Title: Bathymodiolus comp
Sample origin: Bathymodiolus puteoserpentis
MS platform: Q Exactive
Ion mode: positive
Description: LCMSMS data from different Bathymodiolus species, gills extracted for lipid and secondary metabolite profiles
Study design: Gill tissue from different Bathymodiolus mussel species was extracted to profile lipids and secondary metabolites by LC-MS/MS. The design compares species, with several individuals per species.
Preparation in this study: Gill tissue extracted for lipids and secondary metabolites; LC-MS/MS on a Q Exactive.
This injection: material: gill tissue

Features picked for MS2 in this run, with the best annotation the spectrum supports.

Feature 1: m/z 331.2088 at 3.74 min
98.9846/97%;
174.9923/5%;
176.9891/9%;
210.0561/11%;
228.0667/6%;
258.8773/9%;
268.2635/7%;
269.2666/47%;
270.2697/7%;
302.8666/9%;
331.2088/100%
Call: C15H32NaO6+; most likely C15H32O6 as [M+Na]+. No structure assigned. Class: Organooxygen compounds. This ion alone may not settle the call. Estimated probability 0.93.

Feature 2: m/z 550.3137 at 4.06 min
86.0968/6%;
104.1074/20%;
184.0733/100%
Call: Composition C26H49NO9P+; not identified further. Class: Glycerophospholipids. Estimated probability 0.93.
Peak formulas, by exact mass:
- 184.0733: C5H15NO4P+
- 104.1074: C5H14NO+
- 86.0968: C5H12N+

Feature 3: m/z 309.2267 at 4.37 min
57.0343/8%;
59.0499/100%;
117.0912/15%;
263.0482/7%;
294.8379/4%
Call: C15H33O6+; most likely C15H32O6 as [M+H]+. No structure assigned. Class: Organooxygen compounds. Estimated probability 0.99.
Peak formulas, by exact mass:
- 117.0912: C6H13O2+ (C9H20O4 lost)
- 59.0499: C3H7O+
- 57.0343: C3H5O+
Possible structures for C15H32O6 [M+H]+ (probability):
- PPG (5), CC(O)COC(C)COC(C)COC(C)COC(C)CO (0.28)
- CC(O)COCC(C)OC(C)COCC(C)OC(C)CO (0.08)
- CC(O)COC(C)COCC(C)OCC(C)OCC(C)O (0.04)
- OCCCOCCCOCCCOCCCOCCCO (0.03)
- none of these (0.57)

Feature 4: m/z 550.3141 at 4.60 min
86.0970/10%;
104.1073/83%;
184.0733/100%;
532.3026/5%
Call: Composition C26H49NO9P+; not identified further. Class: Glycerophospholipids. Estimated probability 0.93.
Peak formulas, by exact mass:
- 184.0733: C5H15NO4P+
- 104.1073: C5H14NO+
- 86.0970: C5H12N+

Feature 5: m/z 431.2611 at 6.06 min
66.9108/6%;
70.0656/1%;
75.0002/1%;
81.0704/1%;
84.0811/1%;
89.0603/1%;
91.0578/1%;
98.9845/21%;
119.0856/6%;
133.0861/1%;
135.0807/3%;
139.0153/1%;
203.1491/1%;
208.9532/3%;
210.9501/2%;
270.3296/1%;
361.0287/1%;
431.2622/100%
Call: Composition C20H40NaO8+; not identified further. This ion alone may not settle the call. Estimated probability 0.91.
Peak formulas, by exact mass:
- 431.2622: C20H40NaO8+ precursor
- 135.0807: C9H11O+
- 119.0856: C9H11+
- 81.0704: C6H9+

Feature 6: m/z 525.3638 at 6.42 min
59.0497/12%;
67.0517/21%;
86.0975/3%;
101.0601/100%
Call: Composition C26H53O10+; not identified further. Estimated probability 0.94.
Peak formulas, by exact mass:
- 101.0601: C5H9O2+
- 59.0497: C3H7O+

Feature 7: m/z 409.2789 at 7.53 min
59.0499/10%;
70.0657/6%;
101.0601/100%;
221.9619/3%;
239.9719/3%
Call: Composition C20H41O8+; not identified further. Estimated probability 0.92.
Peak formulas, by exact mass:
- 101.0601: C5H9O2+
- 59.0499: C3H7O+
Possible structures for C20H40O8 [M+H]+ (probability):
- CC(=O)OCC(C)OCC(C)OCC(C)OCC(C)OCC(C)OCC(C)O (in silico) (0.11)
- CC(=O)OC(C)COC(C)COC(C)COC(C)COC(C)COC(C)CO (in silico) (0.08)
- none of these (0.81)

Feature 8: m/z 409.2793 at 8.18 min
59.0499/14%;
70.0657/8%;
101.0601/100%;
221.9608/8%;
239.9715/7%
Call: Composition C20H41O8+; not identified further. Estimated probability 0.92.
Peak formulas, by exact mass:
- 101.0601: C5H9O2+
- 59.0499: C3H7O+
Possible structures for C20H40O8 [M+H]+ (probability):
- CC(=O)OCC(C)OCC(C)OCC(C)OCC(C)OCC(C)OCC(C)O (in silico) (0.11)
- CC(=O)OC(C)COC(C)COC(C)COC(C)COC(C)COC(C)CO (in silico) (0.08)
- none of these (0.81)

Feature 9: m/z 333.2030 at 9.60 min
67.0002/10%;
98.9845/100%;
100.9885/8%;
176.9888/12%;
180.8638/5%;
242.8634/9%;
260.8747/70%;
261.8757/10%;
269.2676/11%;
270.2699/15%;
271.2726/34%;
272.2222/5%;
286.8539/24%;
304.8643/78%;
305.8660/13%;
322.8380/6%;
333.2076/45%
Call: No confident match or formula.

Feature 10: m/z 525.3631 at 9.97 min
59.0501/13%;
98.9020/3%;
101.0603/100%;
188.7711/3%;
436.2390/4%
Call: C26H53O10+; most likely C26H52O10 as [M+H]+. No structure assigned. Estimated probability 0.94.
Peak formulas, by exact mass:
- 101.0603: C5H9O2+
- 59.0501: C3H7O+
Possible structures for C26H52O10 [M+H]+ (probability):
- CC(=O)OCC(C)OCC(C)OCC(C)OCC(C)OCC(C)OCC(C)OCC(C)OCC(C)O (in silico) (0.07)
- CC(=O)OC(C)COC(C)COC(C)COC(C)COC(C)COC(C)COC(C)COC(C)CO (in silico) (0.05)
- CC(=O)OCCCOCCCOCCCOCCCOCCCOCCCOCCCOCCCO (0.04)
- none of these (0.84)

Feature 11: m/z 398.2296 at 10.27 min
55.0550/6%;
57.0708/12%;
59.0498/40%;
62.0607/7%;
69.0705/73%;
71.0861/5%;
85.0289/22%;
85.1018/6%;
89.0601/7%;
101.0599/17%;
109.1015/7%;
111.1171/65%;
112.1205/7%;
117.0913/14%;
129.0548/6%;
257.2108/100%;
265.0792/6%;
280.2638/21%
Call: LPE 12:0, C17H36NO7P, [M+H]+; lysophosphatidylethanolamine by its class-specific fragments.
Peak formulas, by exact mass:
- 129.0548: C6H9O3+
- 117.0913: C6H13O2+
- 111.1171: C8H15+
- 109.1015: C8H13+
- 101.0599: C5H9O2+
- 89.0601: C4H9O2+
- 85.1018: C6H13+
- 85.0289: C4H5O2+
- 71.0861: C5H11+
- 69.0705: C5H9+
- 62.0607: C2H8NO+
- 59.0498: C3H7O+
- 57.0708: C4H9+
- 55.0550: C4H7+

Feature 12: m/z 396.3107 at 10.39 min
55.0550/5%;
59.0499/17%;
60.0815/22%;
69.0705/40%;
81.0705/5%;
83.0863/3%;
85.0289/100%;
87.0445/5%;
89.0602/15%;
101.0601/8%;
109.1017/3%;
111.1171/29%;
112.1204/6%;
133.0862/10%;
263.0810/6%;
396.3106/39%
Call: Composition C23H42NO4+; not identified further. Class: Fatty Acyls. Estimated probability 1.00.
Peak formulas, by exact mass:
- 396.3106: C23H42NO4+ precursor
- 111.1171: C8H15+
- 101.0601: C5H9O2+
- 87.0445: C4H7O2+
- 85.0289: C4H5O2+
- 81.0705: C6H9+
- 69.0705: C5H9+
- 60.0815: C3H10N+
- 59.0499: C3H7O+
- 55.0550: C4H7+

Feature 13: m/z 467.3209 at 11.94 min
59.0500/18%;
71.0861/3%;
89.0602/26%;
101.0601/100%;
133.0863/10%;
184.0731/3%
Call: Composition C23H47O9+; not identified further. Estimated probability 0.98.
Peak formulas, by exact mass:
- 133.0863: C6H13O3+
- 101.0601: C5H9O2+
- 89.0602: C4H9O2+
- 59.0500: C3H7O+

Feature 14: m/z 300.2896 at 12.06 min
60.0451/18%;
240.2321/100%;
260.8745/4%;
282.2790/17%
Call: C18H38NO2+; most likely C18H37NO2 as [M+H]+. No structure assigned. Estimated probability 0.97.
Peak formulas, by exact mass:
- 282.2790: C18H36NO+ (H2O lost)
- 240.2321: C15H30NO+ (C3H8O lost)
- 60.0451: C2H6NO+

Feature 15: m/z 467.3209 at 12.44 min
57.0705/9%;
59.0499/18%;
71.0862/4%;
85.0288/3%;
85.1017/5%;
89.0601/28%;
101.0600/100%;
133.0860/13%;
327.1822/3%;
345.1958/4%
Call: C23H47O9+; most likely C23H46O9 as [M+H]+. No structure assigned. Estimated probability 0.96.
Peak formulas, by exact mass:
- 133.0860: C6H13O3+
- 101.0600: C5H9O2+
- 89.0601: C4H9O2+
- 85.1017: C6H13+
- 71.0862: C5H11+
- 59.0499: C3H7O+
- 57.0705: C4H9+
Possible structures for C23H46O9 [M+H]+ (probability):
- CC(=O)OC(C)COC(C)COC(C)COC(C)COC(C)COC(C)COC(C)CO (in silico) (0.10)
- CC(=O)OCC(C)OCC(C)OCC(C)OCC(C)OCC(C)OCC(C)OCC(C)O (in silico) (0.04)
- none of these (0.86)

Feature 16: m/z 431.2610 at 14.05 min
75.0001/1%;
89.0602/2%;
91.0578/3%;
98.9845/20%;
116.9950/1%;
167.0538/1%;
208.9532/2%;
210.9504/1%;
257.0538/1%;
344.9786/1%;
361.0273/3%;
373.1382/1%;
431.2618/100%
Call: Composition C20H40NaO8+; not identified further. This ion alone may not settle the call. Estimated probability 0.91.
Peak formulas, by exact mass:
- 431.2618: C20H40NaO8+ precursor
- 89.0602: C4H9O2+

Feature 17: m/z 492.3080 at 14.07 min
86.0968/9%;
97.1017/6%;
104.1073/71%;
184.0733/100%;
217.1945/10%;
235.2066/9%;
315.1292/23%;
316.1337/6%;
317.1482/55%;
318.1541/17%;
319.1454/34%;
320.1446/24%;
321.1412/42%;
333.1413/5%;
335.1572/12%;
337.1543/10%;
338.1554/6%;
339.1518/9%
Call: Level 3: LPC 16:2 | C24H46NO7P | [M+H]+.
Peak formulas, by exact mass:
- 235.2066: C16H27O+
- 184.0733: C5H15NO4P+
- 104.1073: C5H14NO+
- 97.1017: C7H13+
- 86.0968: C5H12N+

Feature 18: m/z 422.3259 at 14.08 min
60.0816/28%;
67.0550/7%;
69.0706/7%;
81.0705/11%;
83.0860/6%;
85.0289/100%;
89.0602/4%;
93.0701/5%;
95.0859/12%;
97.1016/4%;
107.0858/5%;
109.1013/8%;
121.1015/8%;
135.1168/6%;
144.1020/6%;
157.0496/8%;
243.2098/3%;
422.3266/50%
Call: Composition C25H44NO4+; not identified further. Class: Fatty Acyls. Estimated probability 1.00.
Peak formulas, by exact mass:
- 422.3266: C25H44NO4+ precursor
- 157.0496: C7H9O4+
- 144.1020: C7H14NO2+
- 135.1168: C10H15+
- 121.1015: C9H13+
- 109.1013: C8H13+
- 107.0858: C8H11+
- 95.0859: C7H11+
- 93.0701: C7H9+
- 85.0289: C4H5O2+
- 83.0860: C6H11+
- 81.0705: C6H9+
- 69.0706: C5H9+
- 67.0550: C5H7+
- 60.0816: C3H10N+

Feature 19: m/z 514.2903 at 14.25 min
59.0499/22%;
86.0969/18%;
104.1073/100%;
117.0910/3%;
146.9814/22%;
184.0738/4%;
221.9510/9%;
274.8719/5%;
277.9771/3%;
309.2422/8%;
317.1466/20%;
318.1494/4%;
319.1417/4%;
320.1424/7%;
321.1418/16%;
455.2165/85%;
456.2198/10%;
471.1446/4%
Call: [M+Na]+ of LPC 16:2, C24H46NO7P. Estimated probability 0.94.
Peak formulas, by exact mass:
- 309.2422: C19H33O3+
- 146.9814: C2H5NaO4P+
- 104.1073: C5H14NO+
- 86.0969: C5H12N+
- 59.0499: C3H7O+

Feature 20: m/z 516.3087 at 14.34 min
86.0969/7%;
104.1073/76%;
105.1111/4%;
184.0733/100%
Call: Level 3: LPC 18:4 | C26H46NO7P | [M+H]+.
Peak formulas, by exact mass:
- 184.0733: C5H15NO4P+
- 104.1073: C5H14NO+
- 86.0969: C5H12N+
